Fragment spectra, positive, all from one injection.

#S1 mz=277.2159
55.055 10 C4H7+
67.055 22 C5H7+
69.070 16 C5H9+
71.086 13 C5H11+
79.054 19 C6H7+
81.070 40 C6H9+
83.086 12 C6H11+
91.054 11 C7H7+
93.070 42 C7H9+
95.086 39 C7H11+
99.081 12 C6H11O+
105.070 18 C8H9+
107.086 32 C8H11+
109.065 14 C7H9O+
109.101 38 C8H13+
119.086 19 C9H11+
121.101 40
123.080 21 C8H11O+
123.117 12
133.101 19
135.117 30
145.101 12
147.117 19
149.133 28 C11H17+
161.133 21 C12H17+
163.148 12 C12H19+
171.117 10
173.132 11
175.148 11 C13H19+
191.180 14 C14H23+ (loss of C4H6O2)
213.164 11 C16H21+ (loss of C2H8O2)
231.175 22 C16H23O+ (loss of C2H6O)
231.211 11 C17H27+ (loss of CH2O2)
241.195 14 C18H25+ (loss of 2 H2O)
259.206 24 C18H27O+ (loss of H2O)
277.216 100 precursor
Identity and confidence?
The ion is C18H29O2+. May be an in-source fragment. RT = 4.6 min

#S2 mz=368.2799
60.045 16 C2H6NO+
67.055 24 C5H7+
69.070 18 C5H9+
79.054 11 C6H7+
81.070 43 C6H9+
83.086 20 C6H11+
93.070 24 C7H9+
95.086 47 C7H11+
100.112 18 C6H14N+
105.070 18 C8H9+
107.086 23 C8H11+
109.101 23 C8H13+
111.081 12 C7H11O+
119.086 16 C9H11+
121.101 23
123.117 21
133.101 23
135.117 18
137.096 14 C9H13O+
140.107 13 C8H14NO+
140.144 76 C9H18N+
145.101 14
147.117 15
149.096 15
149.133 11 C11H17+
159.102 11 C8H15O3+
159.117 13
161.133 13 C12H17+
182.154 21 C11H20NO+
225.128 14
259.206 12 C18H27O+
267.174 33
277.216 16 C18H29O2+ (loss of C3H9NO2)
291.231 10 C19H31O2+ (loss of C2H7NO2)
308.258 36 C19H34NO2+ (loss of C2H4O2)
368.280 100 precursor
Best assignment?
The ion is C21H38NO4+. RT = 4.6 min

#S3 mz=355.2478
67.055 24 C5H7+
79.054 13 C6H7+
81.070 28 C6H9+
83.086 14 C6H11+
91.054 10 C7H7+
93.070 23 C7H9+
95.086 38 C7H11+
97.101 22 C7H13+
107.086 24 C8H11+
109.101 26 C8H13+
119.086 18 C9H11+
121.101 28
123.081 56 C8H11O+
125.096 34 C8H13O+
131.086 12
133.101 21
135.081 12 C9H11O+
135.117 16
137.096 41 C9H13O+
145.101 10
147.117 10
151.112 14 C10H15O+
153.091 12 C9H13O2+
175.112 17 C12H15O+
189.128 9 C13H17O+
203.128 28 C10H19O4+
227.180 8 C17H23+
245.190 10 C17H25O+
255.174 16 C18H23O+
263.201 13 C17H27O2+ (loss of C3H8O3)
273.185 60 C18H25O2+ (loss of C2H10O3)
277.216 8 C18H29O2+ (loss of C2H6O3)
291.195 100 C18H27O3+ (loss of C2H8O2)
305.211 24 C19H29O3+ (loss of CH6O2)
309.205 9
323.222 11 C19H31O4+ (loss of CH4O)
Annotation?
C20H35O5+; most likely C20H34O5 as [M+H]+. No structure assigned. RT = 4.6 min

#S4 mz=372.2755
67.055 14 C5H7+
79.054 7 C6H7+
81.070 20 C6H9+
83.086 9 C6H11+
93.070 15 C7H9+
95.086 27 C7H11+
97.101 16 C7H13+
107.086 18 C8H11+
109.101 18 C8H13+
119.086 12 C9H11+
121.101 21
123.080 51 C8H11O+
125.096 27 C8H13O+
131.086 7
133.101 13
135.080 9 C9H11O+
135.117 13
137.096 31 C9H13O+
147.117 7
151.112 10 C10H15O+
153.091 10 C9H13O2+
165.091 7 C10H13O2+
175.112 14 C12H15O+
189.128 8 C13H17O+
203.128 38 C10H19O4+
245.190 7 C17H25O+
255.174 14 C18H23O+
263.201 12 C17H27O2+
273.185 57 C18H25O2+ (loss of C2H13NO3)
277.216 8 C18H29O2+ (loss of C2H9NO3)
291.195 100 C18H27O3+ (loss of C2H11NO2)
292.199 9
305.211 38 C19H29O3+ (loss of CH9NO2)
309.206 18 C18H29O4+ (loss of C2H9NO)
323.222 41 C19H31O4+ (loss of CH7NO)
355.249 11 C20H35O5+ (loss of NH3)
Best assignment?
C20H38NO5+; most likely C20H34O5 as [M+NH4]+. No structure assigned. RT = 4.6 min

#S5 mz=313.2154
155.086 8 C12H11+
159.117 10
173.133 6
197.133 6 C15H17+
211.148 18 C16H19+
253.195 100 C19H25+ (loss of C2H4O2)
254.198 10
281.189 5 C20H25O+ (loss of CH4O)
313.215 14 precursor
Best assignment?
The ion is C21H29O2+. Class: Prenol lipids. RT = 4.6 min

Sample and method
Source given for the study: environmental samples
Instrument: Q Exactive
Preparation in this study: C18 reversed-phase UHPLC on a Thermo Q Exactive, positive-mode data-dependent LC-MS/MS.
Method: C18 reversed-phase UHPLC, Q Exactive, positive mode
Study: EMP 500 Metabolomics
